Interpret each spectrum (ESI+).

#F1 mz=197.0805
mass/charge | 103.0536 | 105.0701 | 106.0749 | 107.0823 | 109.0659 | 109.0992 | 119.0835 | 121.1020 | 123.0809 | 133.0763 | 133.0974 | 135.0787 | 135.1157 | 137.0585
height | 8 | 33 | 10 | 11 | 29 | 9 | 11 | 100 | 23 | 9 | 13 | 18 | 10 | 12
assignment | C8H7+ loss of C2H6O4 | C8H9+ loss of C2H4O4 | - | - | - | - | - | - | C8H11O+ loss of C2H2O3 | - | - | - | - | -
Annotation?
The ion is C10H13O4+. Confidence 0.99. tR 151 s.
Candidates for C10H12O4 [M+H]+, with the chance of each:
  Cantharidin, CC12C(=O)OC(=O)C1(C)C1CCC2O1 (0.25)
  1,4-dimethyl-5,10-dioxatricyclo[5.3.0.04,8]decane-6,9-dione, CC12CCC3(C)OC(=O)C1C3C(=O)O2 (0.05)
  Jatamanin b, C=C1C2OC(=O)C3C1CC(O)C3(C)O2 (0.03)
  something else (0.67)

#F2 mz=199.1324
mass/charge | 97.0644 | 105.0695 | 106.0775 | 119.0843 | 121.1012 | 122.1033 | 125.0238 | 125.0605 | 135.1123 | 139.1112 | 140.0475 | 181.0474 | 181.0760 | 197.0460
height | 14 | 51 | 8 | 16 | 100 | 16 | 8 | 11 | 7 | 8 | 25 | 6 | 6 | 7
assignment | C6H9O+ | C8H9+ loss of C3H10O3 | - | - | C9H13+ loss of C2H6O3 | - | - | C7H9O2+ loss of C4H10O | - | C9H15O+ loss of C2H4O2 | - | - | - | -
What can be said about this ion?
The ion is C11H19O3+. Confidence 0.98. tR 152 s.

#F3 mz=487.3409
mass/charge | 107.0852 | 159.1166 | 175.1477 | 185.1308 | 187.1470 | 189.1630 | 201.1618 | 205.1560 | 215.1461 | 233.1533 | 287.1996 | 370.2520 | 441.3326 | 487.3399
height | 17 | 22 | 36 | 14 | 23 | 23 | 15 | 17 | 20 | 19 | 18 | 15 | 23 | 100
assignment | C8H11+ | C12H15+ | C13H19+ | - | C14H19+ | C14H21+ | - | - | - | C15H21O2+ | C19H27O2+ | - | - | C30H47O5+ (precursor)
What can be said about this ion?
The ion is C30H47O5+. Confidence 1.00. tR 305 s.

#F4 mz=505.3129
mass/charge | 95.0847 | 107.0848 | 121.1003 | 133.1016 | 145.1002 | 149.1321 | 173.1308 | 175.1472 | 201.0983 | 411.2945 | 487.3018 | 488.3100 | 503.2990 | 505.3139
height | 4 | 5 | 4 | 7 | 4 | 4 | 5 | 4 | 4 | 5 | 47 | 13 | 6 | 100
assignment | C7H11+ | C8H11+ | C9H13+ | C10H13+ | C11H13+ | C11H17+ | - | C13H19+ | - | - | C27H44NaO6+ loss of H2O | C27H45NaO6+• | - | C27H46NaO7+ (precursor)
What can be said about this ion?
The ion is C27H46NaO7+. Confidence 0.93. tR 309 s.

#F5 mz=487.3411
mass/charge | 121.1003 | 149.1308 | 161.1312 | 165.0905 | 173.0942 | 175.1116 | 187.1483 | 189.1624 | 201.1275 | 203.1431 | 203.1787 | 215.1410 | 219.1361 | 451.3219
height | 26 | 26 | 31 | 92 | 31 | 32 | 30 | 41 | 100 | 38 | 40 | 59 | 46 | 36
assignment | C9H13+ | - | - | C10H13O2+ | - | C12H15O+ | C14H19+ | - | C14H17O+ | C14H19O+ | C15H23+ | - | - | C30H43O3+ loss of 2 H2O
What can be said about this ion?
C30H47O5+; most likely C30H46O5 as [M+H]+. No structure assigned. Confidence 0.96. tR 354 s.

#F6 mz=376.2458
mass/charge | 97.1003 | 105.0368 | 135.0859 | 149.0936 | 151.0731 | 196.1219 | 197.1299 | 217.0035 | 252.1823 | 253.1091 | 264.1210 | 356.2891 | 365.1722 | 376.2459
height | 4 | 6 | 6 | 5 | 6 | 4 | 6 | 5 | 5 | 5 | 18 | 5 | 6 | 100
assignment | C7H13+ | - | - | C8H14NaO+ | C7H12NaO2+ | - | - | - | - | - | C12H19NNaO4+ | - | - | C20H35NNaO4+ (precursor)
What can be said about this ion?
The ion is C20H35NNaO4+. Another ion of the same compound would help confirm this. Confidence 0.98. tR 367 s.

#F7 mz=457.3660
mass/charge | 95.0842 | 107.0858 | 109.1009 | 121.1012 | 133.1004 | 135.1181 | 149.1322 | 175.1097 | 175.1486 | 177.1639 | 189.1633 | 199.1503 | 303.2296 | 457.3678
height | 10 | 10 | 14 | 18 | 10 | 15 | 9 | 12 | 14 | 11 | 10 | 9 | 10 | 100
assignment | - | C8H11+ | C8H13+ | C9H13+ | C10H13+ | - | C11H17+ | - | C13H19+ | C13H21+ | C14H21+ | - | - | C30H49O3+ (precursor)
Which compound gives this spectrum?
The ion is C30H49O3+. Confidence 1.00. tR 381 s.

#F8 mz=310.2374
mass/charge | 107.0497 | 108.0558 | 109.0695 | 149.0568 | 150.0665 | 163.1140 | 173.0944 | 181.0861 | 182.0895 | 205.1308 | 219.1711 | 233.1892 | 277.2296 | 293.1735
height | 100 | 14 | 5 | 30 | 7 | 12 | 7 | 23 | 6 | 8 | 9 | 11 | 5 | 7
assignment | C7H7O+ | - | - | - | - | - | - | C10H13O3+ | - | - | - | C16H25O+ loss of C2H7NO2 | - | -
Identity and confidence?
The ion is C18H32NO3+. Confidence 0.98. tR 395 s.

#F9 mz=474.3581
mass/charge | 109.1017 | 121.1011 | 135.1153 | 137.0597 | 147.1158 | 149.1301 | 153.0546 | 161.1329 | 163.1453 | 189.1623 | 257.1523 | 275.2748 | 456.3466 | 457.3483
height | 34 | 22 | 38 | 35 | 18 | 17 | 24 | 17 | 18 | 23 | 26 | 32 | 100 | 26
assignment | C8H13+ | C9H13+ | - | C8H9O2+ | C11H15+ | - | C8H9O3+ | C12H17+ | - | - | C17H21O2+ | - | C29H46NO3+ loss of H2O | -
Identity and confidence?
The ion is C29H48NO4+. Confidence 0.94. tR 397 s.

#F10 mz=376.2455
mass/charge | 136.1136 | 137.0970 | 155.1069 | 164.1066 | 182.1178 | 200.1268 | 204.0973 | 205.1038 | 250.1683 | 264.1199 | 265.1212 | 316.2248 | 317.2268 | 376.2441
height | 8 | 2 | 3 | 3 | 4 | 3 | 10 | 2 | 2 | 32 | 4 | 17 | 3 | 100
assignment | - | - | C9H15O2+ | C10H14NO+ | C10H16NO2+ | - | - | - | - | C12H19NNaO4+ | - | C18H31NNaO2+ loss of C2H4O2 | - | C20H35NNaO4+ (precursor)
What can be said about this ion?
The ion is C20H35NNaO4+. Another ion of the same compound would help confirm this. Confidence 0.97. tR 412 s.

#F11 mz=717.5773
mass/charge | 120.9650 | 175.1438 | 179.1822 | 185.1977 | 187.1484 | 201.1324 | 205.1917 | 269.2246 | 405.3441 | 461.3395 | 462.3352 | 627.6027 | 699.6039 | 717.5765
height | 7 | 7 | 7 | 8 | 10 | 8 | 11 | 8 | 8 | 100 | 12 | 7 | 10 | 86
assignment | - | - | - | - | C14H19+ | - | - | - | - | C30H46NaO2+ | - | - | - | C46H78NaO4+ (precursor)
What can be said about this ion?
The ion is C46H78NaO4+. Another ion of the same compound would help confirm this. Confidence 0.91. tR 610 s.

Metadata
Organism or sample type: Atta texana
Mass spectrometer: maXis
Material: fungus garden
Setting: fungus garden layer D
Method: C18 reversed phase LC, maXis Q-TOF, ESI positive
Extract: dichloromethane-methanol (2:1)
Project: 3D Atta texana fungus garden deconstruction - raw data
